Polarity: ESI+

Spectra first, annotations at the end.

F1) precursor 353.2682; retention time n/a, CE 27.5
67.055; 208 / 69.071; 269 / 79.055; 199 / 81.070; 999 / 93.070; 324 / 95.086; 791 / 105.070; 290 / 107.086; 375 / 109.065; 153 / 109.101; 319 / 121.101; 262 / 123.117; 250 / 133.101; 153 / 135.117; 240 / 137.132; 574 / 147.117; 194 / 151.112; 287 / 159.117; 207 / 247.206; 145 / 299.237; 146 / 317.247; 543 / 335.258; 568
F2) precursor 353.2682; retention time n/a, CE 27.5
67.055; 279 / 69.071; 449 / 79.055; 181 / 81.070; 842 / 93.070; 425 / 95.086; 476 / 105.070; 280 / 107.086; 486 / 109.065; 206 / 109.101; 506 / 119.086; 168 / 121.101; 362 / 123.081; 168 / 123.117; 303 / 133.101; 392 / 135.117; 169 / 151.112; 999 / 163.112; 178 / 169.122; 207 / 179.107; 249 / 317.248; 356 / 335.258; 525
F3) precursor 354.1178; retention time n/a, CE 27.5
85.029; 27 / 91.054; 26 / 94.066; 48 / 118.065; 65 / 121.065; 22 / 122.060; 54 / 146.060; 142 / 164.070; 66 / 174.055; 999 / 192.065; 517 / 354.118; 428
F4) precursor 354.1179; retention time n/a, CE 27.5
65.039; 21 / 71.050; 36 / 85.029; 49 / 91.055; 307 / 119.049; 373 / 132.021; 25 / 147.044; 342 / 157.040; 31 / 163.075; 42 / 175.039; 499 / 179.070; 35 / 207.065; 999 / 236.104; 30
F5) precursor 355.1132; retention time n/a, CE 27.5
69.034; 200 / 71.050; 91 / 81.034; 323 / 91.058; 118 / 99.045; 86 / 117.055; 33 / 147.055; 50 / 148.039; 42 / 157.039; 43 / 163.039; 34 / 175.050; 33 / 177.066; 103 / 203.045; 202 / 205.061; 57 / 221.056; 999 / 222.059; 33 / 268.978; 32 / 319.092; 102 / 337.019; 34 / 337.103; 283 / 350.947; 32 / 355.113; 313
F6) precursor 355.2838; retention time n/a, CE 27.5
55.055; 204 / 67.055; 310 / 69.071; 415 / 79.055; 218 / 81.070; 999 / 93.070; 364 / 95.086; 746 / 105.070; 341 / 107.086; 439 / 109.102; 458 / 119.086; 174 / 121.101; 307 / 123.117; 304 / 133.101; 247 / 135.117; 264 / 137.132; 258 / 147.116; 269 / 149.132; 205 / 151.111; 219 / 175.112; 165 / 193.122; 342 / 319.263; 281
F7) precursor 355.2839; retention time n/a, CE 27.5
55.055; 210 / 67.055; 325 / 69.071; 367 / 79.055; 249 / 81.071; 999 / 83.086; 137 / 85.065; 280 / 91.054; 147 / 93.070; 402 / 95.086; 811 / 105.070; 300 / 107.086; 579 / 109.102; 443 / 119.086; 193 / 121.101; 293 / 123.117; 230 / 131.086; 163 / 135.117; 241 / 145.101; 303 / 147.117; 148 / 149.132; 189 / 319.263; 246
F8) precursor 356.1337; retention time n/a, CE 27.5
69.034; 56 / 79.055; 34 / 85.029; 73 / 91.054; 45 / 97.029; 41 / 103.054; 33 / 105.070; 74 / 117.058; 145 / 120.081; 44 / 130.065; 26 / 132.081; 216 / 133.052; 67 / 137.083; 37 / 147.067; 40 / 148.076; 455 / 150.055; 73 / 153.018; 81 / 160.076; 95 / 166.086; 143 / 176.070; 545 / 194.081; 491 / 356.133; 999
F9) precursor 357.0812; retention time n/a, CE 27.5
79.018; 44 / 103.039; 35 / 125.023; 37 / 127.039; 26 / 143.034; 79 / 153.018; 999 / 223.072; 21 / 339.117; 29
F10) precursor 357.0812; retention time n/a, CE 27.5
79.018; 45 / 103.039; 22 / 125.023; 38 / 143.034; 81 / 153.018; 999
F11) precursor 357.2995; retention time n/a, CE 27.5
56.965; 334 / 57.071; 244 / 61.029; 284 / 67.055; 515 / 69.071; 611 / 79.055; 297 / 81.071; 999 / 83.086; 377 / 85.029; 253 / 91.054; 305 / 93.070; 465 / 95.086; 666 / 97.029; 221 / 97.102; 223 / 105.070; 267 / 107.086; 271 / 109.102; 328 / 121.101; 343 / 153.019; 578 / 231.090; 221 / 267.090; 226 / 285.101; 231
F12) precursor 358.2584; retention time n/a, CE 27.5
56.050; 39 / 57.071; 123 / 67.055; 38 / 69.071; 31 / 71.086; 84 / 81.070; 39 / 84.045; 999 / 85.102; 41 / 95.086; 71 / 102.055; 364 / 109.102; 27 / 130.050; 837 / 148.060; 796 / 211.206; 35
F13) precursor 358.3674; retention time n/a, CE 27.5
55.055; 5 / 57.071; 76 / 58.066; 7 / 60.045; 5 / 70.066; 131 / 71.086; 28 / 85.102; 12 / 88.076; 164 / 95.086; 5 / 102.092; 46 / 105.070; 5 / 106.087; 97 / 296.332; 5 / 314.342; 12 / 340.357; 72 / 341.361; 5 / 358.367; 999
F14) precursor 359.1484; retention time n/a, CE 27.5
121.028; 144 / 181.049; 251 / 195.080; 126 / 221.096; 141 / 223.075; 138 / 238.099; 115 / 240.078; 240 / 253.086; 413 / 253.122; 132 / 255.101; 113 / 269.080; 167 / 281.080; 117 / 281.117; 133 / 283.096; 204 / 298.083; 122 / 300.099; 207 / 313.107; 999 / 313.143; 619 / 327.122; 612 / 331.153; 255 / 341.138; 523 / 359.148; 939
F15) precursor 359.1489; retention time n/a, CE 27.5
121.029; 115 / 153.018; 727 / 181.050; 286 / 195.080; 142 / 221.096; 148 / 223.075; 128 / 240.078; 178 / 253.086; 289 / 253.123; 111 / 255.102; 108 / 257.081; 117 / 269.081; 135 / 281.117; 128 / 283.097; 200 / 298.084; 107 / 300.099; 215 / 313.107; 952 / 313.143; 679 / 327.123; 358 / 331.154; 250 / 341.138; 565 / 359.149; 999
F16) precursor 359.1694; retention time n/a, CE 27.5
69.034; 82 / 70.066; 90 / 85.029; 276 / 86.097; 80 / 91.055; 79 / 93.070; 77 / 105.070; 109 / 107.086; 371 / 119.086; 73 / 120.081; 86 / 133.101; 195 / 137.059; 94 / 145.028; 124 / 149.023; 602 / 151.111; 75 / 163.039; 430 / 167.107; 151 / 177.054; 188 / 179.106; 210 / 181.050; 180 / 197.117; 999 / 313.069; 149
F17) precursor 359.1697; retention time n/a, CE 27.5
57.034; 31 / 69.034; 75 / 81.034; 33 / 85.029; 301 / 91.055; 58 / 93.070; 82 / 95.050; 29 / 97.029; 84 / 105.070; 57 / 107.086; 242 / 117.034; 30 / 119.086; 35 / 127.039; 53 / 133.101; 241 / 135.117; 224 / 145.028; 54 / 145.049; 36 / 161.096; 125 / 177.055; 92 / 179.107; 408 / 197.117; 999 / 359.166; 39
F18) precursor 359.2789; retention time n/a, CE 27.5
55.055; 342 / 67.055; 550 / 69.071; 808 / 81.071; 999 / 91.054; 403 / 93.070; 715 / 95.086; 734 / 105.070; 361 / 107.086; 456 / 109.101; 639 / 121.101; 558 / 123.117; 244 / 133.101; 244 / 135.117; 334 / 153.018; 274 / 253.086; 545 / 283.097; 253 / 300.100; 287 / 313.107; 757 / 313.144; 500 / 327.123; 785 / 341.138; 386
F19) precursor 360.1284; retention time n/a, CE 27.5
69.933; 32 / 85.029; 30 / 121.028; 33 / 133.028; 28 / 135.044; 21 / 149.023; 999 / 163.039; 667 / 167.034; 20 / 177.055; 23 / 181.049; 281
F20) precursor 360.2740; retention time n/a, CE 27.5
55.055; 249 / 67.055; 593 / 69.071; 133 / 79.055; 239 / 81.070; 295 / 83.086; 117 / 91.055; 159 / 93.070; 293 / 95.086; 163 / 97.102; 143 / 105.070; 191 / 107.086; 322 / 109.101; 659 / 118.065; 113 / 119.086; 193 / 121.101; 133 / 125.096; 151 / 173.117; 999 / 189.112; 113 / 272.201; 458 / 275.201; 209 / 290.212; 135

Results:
F1 (353.2682): Ion formula C21H37O4+; adduct and structure open.
Assigned peaks: 335.258: C21H35O3+ (H2O lost) | 317.247: C21H33O2+ (2 H2O lost) | 299.237: C21H31O+ (3 H2O lost) | 247.206: C17H27O+ | 159.117: C12H15+ | 151.112: C10H15O+ | 147.117: C11H15+ | 137.132: C10H17+ | 135.117: C10H15+ | 133.101: C10H13+ | 123.117: C9H15+ | 121.101: C9H13+ | 109.101: C8H13+ | 109.065: C7H9O+ | 107.086: C8H11+ | 105.070: C8H9+ | 95.086: C7H11+ | 93.070: C7H9+ | 81.070: C6H9+ | 79.055: C6H7+ | 69.071: C5H9+ | 67.055: C5H7+
F2 (353.2682): Ion formula C21H37O4+; adduct and structure open.
Assigned peaks: 335.258: C21H35O3+ (H2O lost) | 317.248: C21H33O2+ (2 H2O lost) | 179.107: C11H15O2+ | 169.122: C10H17O2+ | 163.112: C11H15O+ | 151.112: C10H15O+ | 135.117: C10H15+ | 133.101: C10H13+ | 123.117: C9H15+ | 123.081: C8H11O+ | 121.101: C9H13+ | 119.086: C9H11+ | 109.101: C8H13+ | 109.065: C7H9O+ | 107.086: C8H11+ | 105.070: C8H9+ | 95.086: C7H11+ | 93.070: C7H9+ | 81.070: C6H9+ | 79.055: C6H7+ | 69.071: C5H9+ | 67.055: C5H7+
F3 (354.1178): Ion formula C16H20NO8+; adduct and structure open.
Assigned peaks: 354.118: precursor | 192.065: C10H10NO3+ | 174.055: C10H8NO2+ | 164.070: C9H10NO2+ | 146.060: C9H8NO+ | 122.060: C7H8NO+ | 118.065: C8H8N+ | 94.066: C6H8N+
F4 (354.1179): Ion formula C16H20NO8+; adduct and structure open.
Assigned peaks: 207.065: C11H11O4+ | 175.039: C10H7O3+ | 163.075: C10H11O2+ | 147.044: C9H7O2+ | 119.049: C8H7O+ | 91.055: C7H7+ | 85.029: C4H5O2+
F5 (355.1132): C15H19N2O8+; most likely C15H18N2O8 as [M+H]+. No structure assigned.
Assigned peaks: 355.113: precursor | 337.103: C15H17N2O7+ (H2O lost) | 319.092: C15H15N2O6+ (2 H2O lost) | 221.056: C10H9N2O4+ | 205.061: C10H9N2O3+ | 203.045: C10H7N2O3+ | 177.066: C9H9N2O2+ | 157.039: C9H5N2O+ | 148.039: C8H6NO2+ | 147.055: C8H7N2O+ | 99.045: C5H7O2+ | 81.034: C5H5O+ | 71.050: C4H7O+ | 69.034: C4H5O+
F6 (355.2838): Ion formula C21H39O4+; adduct and structure open.
Assigned peaks: 319.263: C21H35O2+ (2 H2O lost) | 193.122: C12H17O2+ | 175.112: C12H15O+ | 151.111: C10H15O+ | 149.132: C11H17+ | 147.116: C11H15+ | 137.132: C10H17+ | 135.117: C10H15+ | 133.101: C10H13+ | 123.117: C9H15+ | 121.101: C9H13+ | 119.086: C9H11+ | 109.102: C8H13+ | 107.086: C8H11+ | 105.070: C8H9+ | 95.086: C7H11+ | 93.070: C7H9+ | 81.070: C6H9+ | 79.055: C6H7+ | 69.071: C5H9+ | 67.055: C5H7+ | 55.055: C4H7+
F7 (355.2839): Ion formula C21H39O4+; adduct and structure open.
Assigned peaks: 319.263: C21H35O2+ (2 H2O lost) | 149.132: C11H17+ | 147.117: C11H15+ | 145.101: C11H13+ | 135.117: C10H15+ | 131.086: C10H11+ | 123.117: C9H15+ | 121.101: C9H13+ | 119.086: C9H11+ | 109.102: C8H13+ | 107.086: C8H11+ | 105.070: C8H9+ | 95.086: C7H11+ | 93.070: C7H9+ | 91.054: C7H7+ | 85.065: C5H9O+ | 83.086: C6H11+ | 81.071: C6H9+ | 79.055: C6H7+ | 69.071: C5H9+ | 67.055: C5H7+ | 55.055: C4H7+
F8 (356.1337): Ion formula C16H22NO8+; adduct and structure open.
Assigned peaks: 356.133: precursor | 194.081: C10H12NO3+ | 176.070: C10H10NO2+ | 166.086: C9H12NO2+ | 160.076: C10H10NO+ | 153.018: C7H5O4+ | 150.055: C8H8NO2+ | 148.076: C9H10NO+ | 133.052: C8H7NO+• | 132.081: C9H10N+ | 130.065: C9H8N+ | 120.081: C8H10N+ | 117.058: C8H7N+• | 105.070: C8H9+ | 103.054: C8H7+ | 97.029: C5H5O2+ | 91.054: C7H7+ | 85.029: C4H5O2+ | 79.055: C6H7+ | 69.034: C4H5O+
F9 (357.0812): Ion formula C15H17O10+; adduct and structure open.
Assigned peaks: 153.018: C7H5O4+ | 143.034: C6H7O4+ | 79.018: C5H3O+
F10 (357.0812): Ion formula C15H17O10+; adduct and structure open.
Assigned peaks: 153.018: C7H5O4+ | 143.034: C6H7O4+ | 79.018: C5H3O+
F11 (357.2995): C21H41O4+; most likely C21H40O4 as [M+H]+. No structure assigned.
Assigned peaks: 121.101: C9H13+ | 109.102: C8H13+ | 107.086: C8H11+ | 105.070: C8H9+ | 97.102: C7H13+ | 97.029: C5H5O2+ | 95.086: C7H11+ | 93.070: C7H9+ | 91.054: C7H7+ | 85.029: C4H5O2+ | 83.086: C6H11+ | 81.071: C6H9+ | 79.055: C6H7+ | 69.071: C5H9+ | 67.055: C5H7+ | 61.029: C2H5O2+ | 57.071: C4H9+
F12 (358.2584): Level 2: C19H35NO5 | [M+H]+ | CCCCCCCCCCCCCC(=O)NC(CCC(=O)O)C(=O)O Chain, branch and double-bond positions are not determined.
Assigned peaks: 211.206: C14H27O+ | 148.060: C5H10NO4+ | 130.050: C5H8NO3+ | 109.102: C8H13+ | 102.055: C4H8NO2+ | 95.086: C7H11+ | 85.102: C6H13+ | 84.045: C4H6NO+ | 81.070: C6H9+
F13 (358.3674): Ion formula C22H48NO2+; adduct and structure open.
Assigned peaks: 358.367: precursor | 340.357: C22H46NO+ (H2O lost) | 314.342: C20H44NO+ (C2H4O lost) | 85.102: C6H13+ | 71.086: C5H11+ | 57.071: C4H9+
F14 (359.1484): C20H23O6+; most likely C20H22O6 as [M+H]+. No structure assigned. Likely class: 2-arylbenzofuran flavonoids.
Assigned peaks: 359.148: precursor | 341.138: C20H21O5+ (H2O lost) | 331.153: C19H23O5+ (CO lost) | 327.122: C19H19O5+ (CH4O lost) | 313.143: C19H21O4+ (CH2O2 lost) | 313.107: C18H17O5+ (C2H6O lost) | 300.099: C17H16O5+• | 298.083: C17H14O5+• | 283.096: C17H15O4+ (C3H8O2 lost) | 281.117: C18H17O3+ (C2H6O3 lost) | 281.080: C17H13O4+ (C3H10O2 lost) | 269.080: C16H13O4+ (C4H10O2 lost) | 255.101: C16H15O3+ | 253.122: C17H17O2+ | 253.086: C16H13O3+ | 240.078: C15H12O3+• | 238.099: C16H14O2+• | 223.075: C15H11O2+ | 221.096: C16H13O+ | 195.080: C14H11O+ | 181.049: C9H9O4+ | 121.028: C7H5O2+
Possible structures for C20H22O6 [M+H]+ (probability): COc1cc(-c2cc3cc(CCCO)cc(OC)c3o2)cc(OC)c1O, p=0.44 | something else, p=0.56
F15 (359.1489): C20H23O6+; most likely C20H22O6 as [M+H]+. No structure assigned. Likely class: 2-arylbenzofuran flavonoids.
Assigned peaks: 359.149: precursor | 341.138: C20H21O5+ (H2O lost) | 331.154: C19H23O5+ (CO lost) | 327.123: C19H19O5+ (CH4O lost) | 313.143: C19H21O4+ (CH2O2 lost) | 313.107: C18H17O5+ (C2H6O lost) | 300.099: C17H16O5+• | 298.084: C17H14O5+• | 283.097: C17H15O4+ (C3H8O2 lost) | 281.117: C18H17O3+ (C2H6O3 lost) | 269.081: C16H13O4+ (C4H10O2 lost) | 257.081: C15H13O4+ | 255.102: C16H15O3+ | 253.123: C17H17O2+ | 253.086: C16H13O3+ | 240.078: C15H12O3+• | 223.075: C15H11O2+ | 221.096: C16H13O+ | 195.080: C14H11O+ | 181.050: C9H9O4+ | 153.018: C7H5O4+ | 121.029: C7H5O2+
Possible structures for C20H22O6 [M+H]+ (probability): COc1cc(-c2cc3cc(CCCO)cc(OC)c3o2)cc(OC)c1O, p=0.44 | something else, p=0.56
F16 (359.1694): C17H27O8+; most likely C17H26O8 as [M+H]+. No structure assigned.
Assigned peaks: 197.117: C11H17O3+ | 181.050: C9H9O4+ | 179.106: C11H15O2+ | 177.054: C10H9O3+ | 167.107: C10H15O2+ | 163.039: C9H7O3+ | 151.111: C10H15O+ | 149.023: C8H5O3+ | 145.028: C9H5O2+ | 137.059: C8H9O2+ | 133.101: C10H13+ | 119.086: C9H11+ | 107.086: C8H11+ | 105.070: C8H9+ | 93.070: C7H9+ | 91.055: C7H7+ | 85.029: C4H5O2+ | 69.034: C4H5O+
F17 (359.1697): C17H27O8+; most likely C17H26O8 as [M+H]+. No structure assigned.
Assigned peaks: 359.166: precursor | 197.117: C11H17O3+ | 179.107: C11H15O2+ | 177.055: C10H9O3+ | 161.096: C11H13O+ | 145.028: C9H5O2+ | 135.117: C10H15+ | 133.101: C10H13+ | 127.039: C6H7O3+ | 107.086: C8H11+ | 105.070: C8H9+ | 97.029: C5H5O2+ | 93.070: C7H9+ | 91.055: C7H7+ | 85.029: C4H5O2+ | 69.034: C4H5O+
Possible structures for C17H26O8 [M+H]+ (probability): CC1(C)CC(OC2OC(CO)C(O)C(O)C2O)CC2(C)OC(=O)C=C12, p=0.38 | something else, p=0.62
F18 (359.2789): C20H39O5+; most likely C20H38O5 as [M+H]+. No structure assigned.
Assigned peaks: 135.117: C10H15+ | 133.101: C10H13+ | 123.117: C9H15+ | 121.101: C9H13+ | 109.101: C8H13+ | 107.086: C8H11+ | 105.070: C8H9+ | 95.086: C7H11+ | 93.070: C7H9+ | 91.054: C7H7+ | 81.071: C6H9+ | 69.071: C5H9+ | 67.055: C5H7+ | 55.055: C4H7+
F19 (360.1284): C15H22NO9+; most likely C15H18O9 as [M+NH4]+. No structure assigned. Likely class: Organooxygen compounds.
Assigned peaks: 181.049: C9H9O4+ | 163.039: C9H7O3+ | 149.023: C8H5O3+
Possible structures for C15H18O9 [M+NH4]+ (probability): COC(=O)c1ccccc1C(=O)OC1OC(CO)C(O)C(O)C1O (in silico), p=0.15 | something else, p=0.85
F20 (360.2740): Ion formula C19H38NO5+; adduct and structure open.
Assigned peaks: 290.212: C18H28NO2+ (CH10O3 lost) | 275.201: C18H27O2+ (CH11NO3 lost) | 272.201: C18H26NO+ (CH12O4 lost) | 189.112: C9H17O4+ | 173.117: C9H17O3+ | 125.096: C8H13O+ | 121.101: C9H13+ | 119.086: C9H11+ | 109.101: C8H13+ | 107.086: C8H11+ | 105.070: C8H9+ | 97.102: C7H13+ | 95.086: C7H11+ | 93.070: C7H9+ | 91.055: C7H7+ | 83.086: C6H11+ | 81.070: C6H9+ | 79.055: C6H7+ | 69.071: C5H9+ | 67.055: C5H7+ | 55.055: C4H7+
